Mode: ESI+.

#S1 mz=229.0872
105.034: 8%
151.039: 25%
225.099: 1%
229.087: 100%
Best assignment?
Likely formula C14H12O3 ([M+H]+, ion C14H13O3+). RT = 1.4 min.
Peaks:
- m/z 105.034 C7H5O+
- m/z 151.039 C8H7O3+ loss of C6H6
- m/z 229.087 C14H13O3+ (precursor)
Candidates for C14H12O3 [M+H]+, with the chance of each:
- 14% Salicylic acid p-tolyl ester, Cc1ccc(OC(=O)c2ccccc2O)cc1
- 10% oxybenzone, COc1ccc(C(=O)c2ccccc2)c(O)c1
- 76% something else

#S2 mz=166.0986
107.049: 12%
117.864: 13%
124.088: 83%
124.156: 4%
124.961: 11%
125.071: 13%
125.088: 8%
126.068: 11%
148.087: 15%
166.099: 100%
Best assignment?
Likely formula C8H11N3O ([M+H]+, ion C8H12N3O+). Likely class: Organonitrogen compounds. RT = 7.4 min.
Peaks:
- m/z 107.049 C7H7O+ loss of CH5N3
- m/z 124.088 C6H10N3+ loss of C2H2O
- m/z 125.071 C6H9N2O+ loss of C2H3N
- m/z 148.087 C8H10N3+ loss of H2O
- m/z 166.099 C8H12N3O+ (precursor)
Candidates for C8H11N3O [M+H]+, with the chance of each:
- 5% N-(4,6-dimethylpyrimidin-2-yl)acetamide, CC(=O)Nc1nc(C)cc(C)n1
- 5% N-(2,5-dimethylpyrimidin-4-yl)acetamide, CC(=O)Nc1nc(C)ncc1C (in silico)
- 90% something else

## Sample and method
Source: Pan troglodytes
Acquired on: maXis
Preparation in this study: Skin swabs extracted; C18 reversed-phase LC-MS/MS, positive mode, maXis qTOF.
Method: C18 reversed-phase, positive mode, maXis
Material: skin swab
Project: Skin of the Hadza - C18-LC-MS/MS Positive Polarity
Tags: food, honey, plants, environment
